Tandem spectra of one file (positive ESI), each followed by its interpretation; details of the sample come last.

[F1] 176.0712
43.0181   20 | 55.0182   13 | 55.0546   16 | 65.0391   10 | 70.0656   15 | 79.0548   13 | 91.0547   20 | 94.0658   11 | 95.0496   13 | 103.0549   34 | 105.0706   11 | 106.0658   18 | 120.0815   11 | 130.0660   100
C10H10NO2+; most likely C10H9NO2 as [M+H]+. No structure assigned. Energy setting: 90.
Peak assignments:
- 43.0181 C2H3O+
- 55.0182 C3H3O+
- 55.0546 C4H7+
- 65.0391 C5H5+
- 79.0548 C6H7+ (C4H3NO2 lost)
- 91.0547 C7H7+ (C3H3NO2 lost)
- 94.0658 C6H8N+ (C4H2O2 lost)
- 95.0496 C6H7O+ (C4H3NO lost)
- 103.0549 C8H7+ (C2H3NO2 lost)
- 105.0706 C8H9+ (C2HNO2 lost)
- 106.0658 C7H8N+ (C3H2O2 lost)
- 120.0815 C8H10N+ (C2O2 lost)
- 130.0660 C9H8N+ (CH2O2 lost)

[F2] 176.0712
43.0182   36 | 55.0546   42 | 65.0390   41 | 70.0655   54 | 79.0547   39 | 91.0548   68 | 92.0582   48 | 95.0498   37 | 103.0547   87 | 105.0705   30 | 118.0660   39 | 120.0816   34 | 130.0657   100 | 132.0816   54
C10H10NO2+; most likely C10H9NO2 as [M+H]+. No structure assigned. Energy setting: 90.
Structure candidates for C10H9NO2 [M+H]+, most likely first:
- Indole-3-acetic acid, O=C(O)Cc1c[nH]c2ccccc12: 0.12
- none of these: 0.88
Peak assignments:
- 43.0182 C2H3O+
- 55.0546 C4H7+
- 65.0390 C5H5+
- 79.0547 C6H7+ (C4H3NO2 lost)
- 91.0548 C7H7+ (C3H3NO2 lost)
- 95.0498 C6H7O+ (C4H3NO lost)
- 103.0547 C8H7+ (C2H3NO2 lost)
- 105.0705 C8H9+ (C2HNO2 lost)
- 118.0660 C8H8N+ (C2H2O2 lost)
- 120.0816 C8H10N+ (C2O2 lost)
- 130.0657 C9H8N+ (CH2O2 lost)
- 132.0816 C9H10N+ (CO2 lost)

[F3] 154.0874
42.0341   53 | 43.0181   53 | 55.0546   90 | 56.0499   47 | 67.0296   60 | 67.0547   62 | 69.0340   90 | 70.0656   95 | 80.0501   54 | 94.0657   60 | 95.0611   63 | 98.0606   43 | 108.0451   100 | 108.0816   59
The ion is C8H12NO2+. Energy setting: 80.
Peak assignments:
- 42.0341 C2H4N+
- 43.0181 C2H3O+
- 55.0546 C4H7+ (C4H5NO2 lost)
- 56.0499 C3H6N+ (C5H6O2 lost)
- 67.0547 C5H7+ (C3H5NO2 lost)
- 69.0340 C4H5O+ (C4H7NO lost)
- 70.0656 C4H8N+ (C4H4O2 lost)
- 80.0501 C5H6N+ (C3H6O2 lost)
- 94.0657 C6H8N+ (C2H4O2 lost)
- 98.0606 C5H8NO+ (C3H4O lost)
- 108.0451 C6H6NO+ (C2H6O lost)
- 108.0816 C7H10N+ (CH2O2 lost)

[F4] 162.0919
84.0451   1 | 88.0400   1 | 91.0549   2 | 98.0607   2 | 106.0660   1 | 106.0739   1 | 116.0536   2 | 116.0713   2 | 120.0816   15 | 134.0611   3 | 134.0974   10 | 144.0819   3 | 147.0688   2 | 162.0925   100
The ion is C10H12NO+. Energy setting: 40.
Peak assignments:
- 84.0451 C4H6NO+ (C6H6 lost)
- 91.0549 C7H7+ (C3H5NO lost)
- 98.0607 C5H8NO+ (C5H4 lost)
- 106.0660 C7H8N+ (C3H4O lost)
- 120.0816 C8H10N+ (C2H2O lost)
- 134.0611 C8H8NO+ (C2H4 lost)
- 134.0974 C9H12N+ (CO lost)
- 144.0819 C10H10N+ (H2O lost)
- 147.0688 C9H9NO+•
- 162.0925 precursor

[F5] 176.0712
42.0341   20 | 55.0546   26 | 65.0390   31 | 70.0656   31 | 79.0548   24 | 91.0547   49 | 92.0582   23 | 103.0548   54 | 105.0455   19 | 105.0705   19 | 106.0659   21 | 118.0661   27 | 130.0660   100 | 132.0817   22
C10H10NO2+; most likely C10H9NO2 as [M+H]+. No structure assigned. Energy setting: 90.
Peak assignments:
- 42.0341 C2H4N+
- 55.0546 C4H7+
- 65.0390 C5H5+
- 79.0548 C6H7+ (C4H3NO2 lost)
- 91.0547 C7H7+ (C3H3NO2 lost)
- 103.0548 C8H7+ (C2H3NO2 lost)
- 105.0705 C8H9+ (C2HNO2 lost)
- 106.0659 C7H8N+ (C3H2O2 lost)
- 118.0661 C8H8N+ (C2H2O2 lost)
- 130.0660 C9H8N+ (CH2O2 lost)
- 132.0817 C9H10N+ (CO2 lost)

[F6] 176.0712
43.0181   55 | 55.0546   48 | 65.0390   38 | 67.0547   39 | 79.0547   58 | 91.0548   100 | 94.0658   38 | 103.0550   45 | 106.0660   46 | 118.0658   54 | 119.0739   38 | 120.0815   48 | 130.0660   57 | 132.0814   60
The ion is C10H10NO2+. Energy setting: 90.
Peak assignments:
- 43.0181 C2H3O+
- 55.0546 C4H7+
- 65.0390 C5H5+
- 67.0547 C5H7+
- 79.0547 C6H7+ (C4H3NO2 lost)
- 91.0548 C7H7+ (C3H3NO2 lost)
- 94.0658 C6H8N+ (C4H2O2 lost)
- 103.0550 C8H7+ (C2H3NO2 lost)
- 106.0660 C7H8N+ (C3H2O2 lost)
- 118.0658 C8H8N+ (C2H2O2 lost)
- 119.0739 C8H9N+•
- 120.0815 C8H10N+ (C2O2 lost)
- 130.0660 C9H8N+ (CH2O2 lost)
- 132.0814 C9H10N+ (CO2 lost)

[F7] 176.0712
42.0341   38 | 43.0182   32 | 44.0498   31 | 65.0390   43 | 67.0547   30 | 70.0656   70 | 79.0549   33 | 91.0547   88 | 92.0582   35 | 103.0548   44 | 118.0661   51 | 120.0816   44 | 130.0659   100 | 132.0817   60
The ion is C10H10NO2+. Energy setting: 90.
Peak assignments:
- 42.0341 C2H4N+
- 43.0182 C2H3O+
- 44.0498 C2H6N+
- 65.0390 C5H5+
- 67.0547 C5H7+
- 79.0549 C6H7+ (C4H3NO2 lost)
- 91.0547 C7H7+ (C3H3NO2 lost)
- 103.0548 C8H7+ (C2H3NO2 lost)
- 118.0661 C8H8N+ (C2H2O2 lost)
- 120.0816 C8H10N+ (C2O2 lost)
- 130.0659 C9H8N+ (CH2O2 lost)
- 132.0817 C9H10N+ (CO2 lost)

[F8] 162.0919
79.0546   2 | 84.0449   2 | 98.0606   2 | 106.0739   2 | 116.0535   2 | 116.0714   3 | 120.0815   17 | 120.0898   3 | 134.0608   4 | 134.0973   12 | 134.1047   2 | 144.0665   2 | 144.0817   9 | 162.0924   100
The ion is C10H12NO+. Energy setting: 40.
Peak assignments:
- 79.0546 C6H7+ (C4H5NO lost)
- 84.0449 C4H6NO+ (C6H6 lost)
- 98.0606 C5H8NO+ (C5H4 lost)
- 120.0815 C8H10N+ (C2H2O lost)
- 134.0608 C8H8NO+ (C2H4 lost)
- 134.0973 C9H12N+ (CO lost)
- 144.0817 C10H10N+ (H2O lost)
- 162.0924 precursor

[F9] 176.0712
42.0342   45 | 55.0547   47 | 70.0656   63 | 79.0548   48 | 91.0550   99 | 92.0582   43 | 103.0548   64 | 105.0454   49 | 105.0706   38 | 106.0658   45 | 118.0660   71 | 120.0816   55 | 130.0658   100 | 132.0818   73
The ion is C10H10NO2+. Energy setting: 90.
Peak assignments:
- 42.0342 C2H4N+
- 55.0547 C4H7+
- 79.0548 C6H7+ (C4H3NO2 lost)
- 91.0550 C7H7+ (C3H3NO2 lost)
- 103.0548 C8H7+ (C2H3NO2 lost)
- 105.0706 C8H9+ (C2HNO2 lost)
- 106.0658 C7H8N+ (C3H2O2 lost)
- 118.0660 C8H8N+ (C2H2O2 lost)
- 120.0816 C8H10N+ (C2O2 lost)
- 130.0658 C9H8N+ (CH2O2 lost)
- 132.0818 C9H10N+ (CO2 lost)

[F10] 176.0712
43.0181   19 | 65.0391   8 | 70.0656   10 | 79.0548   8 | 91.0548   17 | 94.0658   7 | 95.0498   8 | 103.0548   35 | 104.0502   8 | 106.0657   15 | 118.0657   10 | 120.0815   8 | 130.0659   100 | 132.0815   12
C10H10NO2+; most likely C10H9NO2 as [M+H]+. No structure assigned. Energy setting: 90.
Peak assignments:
- 43.0181 C2H3O+
- 65.0391 C5H5+
- 79.0548 C6H7+ (C4H3NO2 lost)
- 91.0548 C7H7+ (C3H3NO2 lost)
- 94.0658 C6H8N+ (C4H2O2 lost)
- 95.0498 C6H7O+ (C4H3NO lost)
- 103.0548 C8H7+ (C2H3NO2 lost)
- 104.0502 C7H6N+ (C3H4O2 lost)
- 106.0657 C7H8N+ (C3H2O2 lost)
- 118.0657 C8H8N+ (C2H2O2 lost)
- 120.0815 C8H10N+ (C2O2 lost)
- 130.0659 C9H8N+ (CH2O2 lost)
- 132.0815 C9H10N+ (CO2 lost)

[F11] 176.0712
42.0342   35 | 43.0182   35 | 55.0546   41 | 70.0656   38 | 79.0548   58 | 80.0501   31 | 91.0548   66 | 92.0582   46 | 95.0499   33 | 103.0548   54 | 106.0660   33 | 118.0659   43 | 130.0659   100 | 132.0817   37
The ion is C10H10NO2+. Energy setting: 90.
Peak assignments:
- 42.0342 C2H4N+
- 43.0182 C2H3O+
- 55.0546 C4H7+
- 79.0548 C6H7+ (C4H3NO2 lost)
- 80.0501 C5H6N+ (C5H4O2 lost)
- 91.0548 C7H7+ (C3H3NO2 lost)
- 95.0499 C6H7O+ (C4H3NO lost)
- 103.0548 C8H7+ (C2H3NO2 lost)
- 106.0660 C7H8N+ (C3H2O2 lost)
- 118.0659 C8H8N+ (C2H2O2 lost)
- 130.0659 C9H8N+ (CH2O2 lost)
- 132.0817 C9H10N+ (CO2 lost)

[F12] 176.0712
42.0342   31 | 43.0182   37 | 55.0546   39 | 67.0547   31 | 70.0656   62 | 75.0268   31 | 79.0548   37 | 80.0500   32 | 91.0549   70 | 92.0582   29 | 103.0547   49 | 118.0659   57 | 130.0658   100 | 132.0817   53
C10H10NO2+; most likely C10H9NO2 as [M+H]+. No structure assigned. Energy setting: 90.
Peak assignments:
- 42.0342 C2H4N+
- 43.0182 C2H3O+
- 55.0546 C4H7+
- 67.0547 C5H7+
- 79.0548 C6H7+ (C4H3NO2 lost)
- 80.0500 C5H6N+ (C5H4O2 lost)
- 91.0549 C7H7+ (C3H3NO2 lost)
- 103.0547 C8H7+ (C2H3NO2 lost)
- 118.0659 C8H8N+ (C2H2O2 lost)
- 130.0658 C9H8N+ (CH2O2 lost)
- 132.0817 C9H10N+ (CO2 lost)

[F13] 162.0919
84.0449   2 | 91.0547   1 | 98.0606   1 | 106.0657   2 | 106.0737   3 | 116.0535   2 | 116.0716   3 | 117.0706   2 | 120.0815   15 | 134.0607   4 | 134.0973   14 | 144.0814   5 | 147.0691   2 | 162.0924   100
The ion is C10H12NO+. Energy setting: 40.
Peak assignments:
- 84.0449 C4H6NO+ (C6H6 lost)
- 91.0547 C7H7+ (C3H5NO lost)
- 98.0606 C5H8NO+ (C5H4 lost)
- 106.0657 C7H8N+ (C3H4O lost)
- 117.0706 C9H9+ (CH3NO lost)
- 120.0815 C8H10N+ (C2H2O lost)
- 134.0607 C8H8NO+ (C2H4 lost)
- 134.0973 C9H12N+ (CO lost)
- 144.0814 C10H10N+ (H2O lost)
- 147.0691 C9H9NO+•
- 162.0924 precursor

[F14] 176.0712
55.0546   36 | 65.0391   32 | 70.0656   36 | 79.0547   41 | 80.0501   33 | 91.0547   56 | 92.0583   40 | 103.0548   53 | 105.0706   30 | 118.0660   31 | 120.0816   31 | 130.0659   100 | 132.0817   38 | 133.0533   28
C10H10NO2+; most likely C10H9NO2 as [M+H]+. No structure assigned. Energy setting: 90.
Structure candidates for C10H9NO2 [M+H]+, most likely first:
- Indole-3-acetic acid, O=C(O)Cc1c[nH]c2ccccc12: 0.16
- 1,4,5,5a-tetrahydrofuro[2,3-g]indol-7-one, O=C1C=C2c3[nH]ccc3CCC2O1: 0.05
- none of these: 0.79
Peak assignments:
- 55.0546 C4H7+
- 65.0391 C5H5+
- 79.0547 C6H7+ (C4H3NO2 lost)
- 80.0501 C5H6N+ (C5H4O2 lost)
- 91.0547 C7H7+ (C3H3NO2 lost)
- 103.0548 C8H7+ (C2H3NO2 lost)
- 105.0706 C8H9+ (C2HNO2 lost)
- 118.0660 C8H8N+ (C2H2O2 lost)
- 120.0816 C8H10N+ (C2O2 lost)
- 130.0659 C9H8N+ (CH2O2 lost)
- 132.0817 C9H10N+ (CO2 lost)
- 133.0533 C8H7NO+•

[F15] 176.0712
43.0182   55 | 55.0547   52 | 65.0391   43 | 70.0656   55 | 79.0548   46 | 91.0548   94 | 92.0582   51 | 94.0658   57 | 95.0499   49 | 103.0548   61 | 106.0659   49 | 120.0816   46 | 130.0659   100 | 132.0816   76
The ion is C10H10NO2+. Energy setting: 90.
Peak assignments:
- 43.0182 C2H3O+
- 55.0547 C4H7+
- 65.0391 C5H5+
- 79.0548 C6H7+ (C4H3NO2 lost)
- 91.0548 C7H7+ (C3H3NO2 lost)
- 94.0658 C6H8N+ (C4H2O2 lost)
- 95.0499 C6H7O+ (C4H3NO lost)
- 103.0548 C8H7+ (C2H3NO2 lost)
- 106.0659 C7H8N+ (C3H2O2 lost)
- 120.0816 C8H10N+ (C2O2 lost)
- 130.0659 C9H8N+ (CH2O2 lost)
- 132.0816 C9H10N+ (CO2 lost)

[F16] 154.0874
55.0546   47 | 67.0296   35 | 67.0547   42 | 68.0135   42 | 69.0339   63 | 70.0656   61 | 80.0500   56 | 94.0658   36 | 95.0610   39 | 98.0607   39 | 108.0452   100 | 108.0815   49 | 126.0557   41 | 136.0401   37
The ion is C8H12NO2+. Energy setting: 80.
Peak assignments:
- 55.0546 C4H7+ (C4H5NO2 lost)
- 67.0547 C5H7+ (C3H5NO2 lost)
- 68.0135 C3H2NO+ (C5H10O lost)
- 69.0339 C4H5O+ (C4H7NO lost)
- 70.0656 C4H8N+ (C4H4O2 lost)
- 80.0500 C5H6N+ (C3H6O2 lost)
- 94.0658 C6H8N+ (C2H4O2 lost)
- 98.0607 C5H8NO+ (C3H4O lost)
- 108.0452 C6H6NO+ (C2H6O lost)
- 108.0815 C7H10N+ (CH2O2 lost)
- 126.0557 C6H8NO2+ (C2H4 lost)

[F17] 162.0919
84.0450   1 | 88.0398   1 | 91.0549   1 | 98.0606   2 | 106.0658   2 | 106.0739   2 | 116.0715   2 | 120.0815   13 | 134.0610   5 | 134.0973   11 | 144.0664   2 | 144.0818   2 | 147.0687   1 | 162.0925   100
The ion is C10H12NO+. Energy setting: 40.
Peak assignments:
- 84.0450 C4H6NO+ (C6H6 lost)
- 91.0549 C7H7+ (C3H5NO lost)
- 98.0606 C5H8NO+ (C5H4 lost)
- 106.0658 C7H8N+ (C3H4O lost)
- 120.0815 C8H10N+ (C2H2O lost)
- 134.0610 C8H8NO+ (C2H4 lost)
- 134.0973 C9H12N+ (CO lost)
- 144.0818 C10H10N+ (H2O lost)
- 162.0925 precursor

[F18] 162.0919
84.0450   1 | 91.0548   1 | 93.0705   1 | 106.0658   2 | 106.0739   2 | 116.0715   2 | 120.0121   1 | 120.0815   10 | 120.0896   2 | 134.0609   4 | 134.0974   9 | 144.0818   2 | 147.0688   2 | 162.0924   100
The ion is C10H12NO+. Energy setting: 40.
Peak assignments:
- 84.0450 C4H6NO+ (C6H6 lost)
- 91.0548 C7H7+ (C3H5NO lost)
- 93.0705 C7H9+ (C3H3NO lost)
- 106.0658 C7H8N+ (C3H4O lost)
- 120.0815 C8H10N+ (C2H2O lost)
- 134.0609 C8H8NO+ (C2H4 lost)
- 134.0974 C9H12N+ (CO lost)
- 144.0818 C10H10N+ (H2O lost)
- 147.0688 C9H9NO+•
- 162.0924 precursor

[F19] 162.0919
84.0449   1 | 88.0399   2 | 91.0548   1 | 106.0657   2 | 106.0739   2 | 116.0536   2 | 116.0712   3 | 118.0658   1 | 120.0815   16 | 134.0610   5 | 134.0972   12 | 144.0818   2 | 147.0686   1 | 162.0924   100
The ion is C10H12NO+. Energy setting: 40.
Peak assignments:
- 84.0449 C4H6NO+ (C6H6 lost)
- 91.0548 C7H7+ (C3H5NO lost)
- 106.0657 C7H8N+ (C3H4O lost)
- 118.0658 C8H8N+ (C2H4O lost)
- 120.0815 C8H10N+ (C2H2O lost)
- 134.0610 C8H8NO+ (C2H4 lost)
- 134.0972 C9H12N+ (CO lost)
- 144.0818 C10H10N+ (H2O lost)
- 162.0924 precursor

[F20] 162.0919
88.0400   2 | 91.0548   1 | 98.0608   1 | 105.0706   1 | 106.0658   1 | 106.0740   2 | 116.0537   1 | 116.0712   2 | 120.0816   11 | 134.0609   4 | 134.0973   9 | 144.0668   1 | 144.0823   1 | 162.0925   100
The ion is C10H12NO+. Energy setting: 40.
Peak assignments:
- 91.0548 C7H7+ (C3H5NO lost)
- 98.0608 C5H8NO+ (C5H4 lost)
- 105.0706 C8H9+ (C2H3NO lost)
- 106.0658 C7H8N+ (C3H4O lost)
- 120.0816 C8H10N+ (C2H2O lost)
- 134.0609 C8H8NO+ (C2H4 lost)
- 134.0973 C9H12N+ (CO lost)
- 144.0823 C10H10N+ (H2O lost)
- 162.0925 precursor

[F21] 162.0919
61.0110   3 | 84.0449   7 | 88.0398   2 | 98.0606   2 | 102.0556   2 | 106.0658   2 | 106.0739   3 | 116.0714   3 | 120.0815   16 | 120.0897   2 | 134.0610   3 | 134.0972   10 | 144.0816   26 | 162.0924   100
The ion is C10H12NO+. Energy setting: 40.
Peak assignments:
- 84.0449 C4H6NO+ (C6H6 lost)
- 98.0606 C5H8NO+ (C5H4 lost)
- 106.0658 C7H8N+ (C3H4O lost)
- 120.0815 C8H10N+ (C2H2O lost)
- 134.0610 C8H8NO+ (C2H4 lost)
- 134.0972 C9H12N+ (CO lost)
- 144.0816 C10H10N+ (H2O lost)
- 162.0924 precursor

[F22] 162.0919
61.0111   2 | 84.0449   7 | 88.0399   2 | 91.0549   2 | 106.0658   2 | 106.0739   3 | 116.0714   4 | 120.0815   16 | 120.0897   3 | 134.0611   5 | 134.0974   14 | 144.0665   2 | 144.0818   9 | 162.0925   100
The ion is C10H12NO+. Energy setting: 40.
Peak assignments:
- 84.0449 C4H6NO+ (C6H6 lost)
- 91.0549 C7H7+ (C3H5NO lost)
- 106.0658 C7H8N+ (C3H4O lost)
- 120.0815 C8H10N+ (C2H2O lost)
- 134.0611 C8H8NO+ (C2H4 lost)
- 134.0974 C9H12N+ (CO lost)
- 144.0818 C10H10N+ (H2O lost)
- 162.0925 precursor

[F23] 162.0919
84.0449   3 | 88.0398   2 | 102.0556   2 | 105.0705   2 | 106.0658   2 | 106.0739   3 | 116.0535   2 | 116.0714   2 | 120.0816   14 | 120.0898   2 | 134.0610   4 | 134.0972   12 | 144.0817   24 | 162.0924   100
The ion is C10H12NO+. Energy setting: 40.
Peak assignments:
- 84.0449 C4H6NO+ (C6H6 lost)
- 105.0705 C8H9+ (C2H3NO lost)
- 106.0658 C7H8N+ (C3H4O lost)
- 120.0816 C8H10N+ (C2H2O lost)
- 134.0610 C8H8NO+ (C2H4 lost)
- 134.0972 C9H12N+ (CO lost)
- 144.0817 C10H10N+ (H2O lost)
- 162.0924 precursor

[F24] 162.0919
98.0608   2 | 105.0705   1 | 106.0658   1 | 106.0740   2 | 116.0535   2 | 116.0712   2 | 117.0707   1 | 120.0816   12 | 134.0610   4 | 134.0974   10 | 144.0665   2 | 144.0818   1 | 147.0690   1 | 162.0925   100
The ion is C10H12NO+. Energy setting: 40.
Peak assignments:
- 98.0608 C5H8NO+ (C5H4 lost)
- 105.0705 C8H9+ (C2H3NO lost)
- 106.0658 C7H8N+ (C3H4O lost)
- 117.0707 C9H9+ (CH3NO lost)
- 120.0816 C8H10N+ (C2H2O lost)
- 134.0610 C8H8NO+ (C2H4 lost)
- 134.0974 C9H12N+ (CO lost)
- 144.0818 C10H10N+ (H2O lost)
- 147.0690 C9H9NO+•
- 162.0925 precursor

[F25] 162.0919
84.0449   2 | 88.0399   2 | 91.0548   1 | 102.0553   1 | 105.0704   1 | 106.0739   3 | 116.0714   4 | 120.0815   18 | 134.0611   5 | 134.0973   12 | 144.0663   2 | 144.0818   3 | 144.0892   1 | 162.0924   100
The ion is C10H12NO+. Energy setting: 40.
Peak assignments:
- 84.0449 C4H6NO+ (C6H6 lost)
- 91.0548 C7H7+ (C3H5NO lost)
- 105.0704 C8H9+ (C2H3NO lost)
- 120.0815 C8H10N+ (C2H2O lost)
- 134.0611 C8H8NO+ (C2H4 lost)
- 134.0973 C9H12N+ (CO lost)
- 144.0818 C10H10N+ (H2O lost)
- 162.0924 precursor

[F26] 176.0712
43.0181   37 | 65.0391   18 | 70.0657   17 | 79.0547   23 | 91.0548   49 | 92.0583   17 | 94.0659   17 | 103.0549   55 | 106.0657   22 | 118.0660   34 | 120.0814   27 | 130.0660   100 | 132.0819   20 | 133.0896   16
C10H10NO2+; most likely C10H9NO2 as [M+H]+. No structure assigned. Energy setting: 90.
Peak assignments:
- 43.0181 C2H3O+
- 65.0391 C5H5+
- 79.0547 C6H7+ (C4H3NO2 lost)
- 91.0548 C7H7+ (C3H3NO2 lost)
- 94.0659 C6H8N+ (C4H2O2 lost)
- 103.0549 C8H7+ (C2H3NO2 lost)
- 106.0657 C7H8N+ (C3H2O2 lost)
- 118.0660 C8H8N+ (C2H2O2 lost)
- 120.0814 C8H10N+ (C2O2 lost)
- 130.0660 C9H8N+ (CH2O2 lost)
- 132.0819 C9H10N+ (CO2 lost)

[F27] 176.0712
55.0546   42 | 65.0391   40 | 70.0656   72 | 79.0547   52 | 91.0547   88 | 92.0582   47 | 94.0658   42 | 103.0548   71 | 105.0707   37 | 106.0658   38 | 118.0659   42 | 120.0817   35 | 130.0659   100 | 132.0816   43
The ion is C10H10NO2+. Energy setting: 90.
Peak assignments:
- 55.0546 C4H7+
- 65.0391 C5H5+
- 79.0547 C6H7+ (C4H3NO2 lost)
- 91.0547 C7H7+ (C3H3NO2 lost)
- 94.0658 C6H8N+ (C4H2O2 lost)
- 103.0548 C8H7+ (C2H3NO2 lost)
- 105.0707 C8H9+ (C2HNO2 lost)
- 106.0658 C7H8N+ (C3H2O2 lost)
- 118.0659 C8H8N+ (C2H2O2 lost)
- 120.0817 C8H10N+ (C2O2 lost)
- 130.0659 C9H8N+ (CH2O2 lost)
- 132.0816 C9H10N+ (CO2 lost)

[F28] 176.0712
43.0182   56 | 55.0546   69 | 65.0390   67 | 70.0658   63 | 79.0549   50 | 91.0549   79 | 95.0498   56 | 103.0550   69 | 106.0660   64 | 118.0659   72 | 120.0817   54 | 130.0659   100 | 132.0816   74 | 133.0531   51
The ion is C10H10NO2+. Energy setting: 90.
Peak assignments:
- 43.0182 C2H3O+
- 55.0546 C4H7+
- 65.0390 C5H5+
- 79.0549 C6H7+ (C4H3NO2 lost)
- 91.0549 C7H7+ (C3H3NO2 lost)
- 95.0498 C6H7O+ (C4H3NO lost)
- 103.0550 C8H7+ (C2H3NO2 lost)
- 106.0660 C7H8N+ (C3H2O2 lost)
- 118.0659 C8H8N+ (C2H2O2 lost)
- 120.0817 C8H10N+ (C2O2 lost)
- 130.0659 C9H8N+ (CH2O2 lost)
- 132.0816 C9H10N+ (CO2 lost)
- 133.0531 C8H7NO+•

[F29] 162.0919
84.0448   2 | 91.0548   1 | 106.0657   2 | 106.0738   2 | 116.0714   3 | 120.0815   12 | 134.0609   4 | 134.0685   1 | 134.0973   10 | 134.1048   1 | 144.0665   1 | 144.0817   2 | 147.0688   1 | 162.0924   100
The ion is C10H12NO+. Energy setting: 40.
Peak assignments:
- 84.0448 C4H6NO+ (C6H6 lost)
- 91.0548 C7H7+ (C3H5NO lost)
- 106.0657 C7H8N+ (C3H4O lost)
- 120.0815 C8H10N+ (C2H2O lost)
- 134.0609 C8H8NO+ (C2H4 lost)
- 134.0973 C9H12N+ (CO lost)
- 144.0817 C10H10N+ (H2O lost)
- 147.0688 C9H9NO+•
- 162.0924 precursor

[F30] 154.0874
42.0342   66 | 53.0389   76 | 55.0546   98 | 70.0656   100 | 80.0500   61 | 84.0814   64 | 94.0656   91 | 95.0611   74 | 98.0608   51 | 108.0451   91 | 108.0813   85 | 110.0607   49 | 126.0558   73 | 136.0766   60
The ion is C8H12NO2+. Energy setting: 80.
Peak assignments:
- 42.0342 C2H4N+
- 53.0389 C4H5+
- 55.0546 C4H7+ (C4H5NO2 lost)
- 70.0656 C4H8N+ (C4H4O2 lost)
- 80.0500 C5H6N+ (C3H6O2 lost)
- 84.0814 C5H10N+ (C3H2O2 lost)
- 94.0656 C6H8N+ (C2H4O2 lost)
- 98.0608 C5H8NO+ (C3H4O lost)
- 108.0451 C6H6NO+ (C2H6O lost)
- 108.0813 C7H10N+ (CH2O2 lost)
- 110.0607 C6H8NO+ (C2H4O lost)
- 126.0558 C6H8NO2+ (C2H4 lost)
- 136.0766 C8H10NO+ (H2O lost)

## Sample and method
Mass spectrometer: Thermo Orbitrap Exploris 480
Study design: Fecal samples from ME/CFS patients and healthy controls were analysed with a fast targeted LC-MS method for bacterial indole derivatives of tryptophan degradation. The study asks whether indole diversity can separate patients from controls.
Preparation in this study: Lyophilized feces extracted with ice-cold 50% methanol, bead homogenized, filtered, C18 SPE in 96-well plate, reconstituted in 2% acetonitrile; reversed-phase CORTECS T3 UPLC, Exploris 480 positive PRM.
Material: feces
Extract: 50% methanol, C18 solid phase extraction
Clinical group: healthy control
Sample metadata: sample source: Fecal sample
Title: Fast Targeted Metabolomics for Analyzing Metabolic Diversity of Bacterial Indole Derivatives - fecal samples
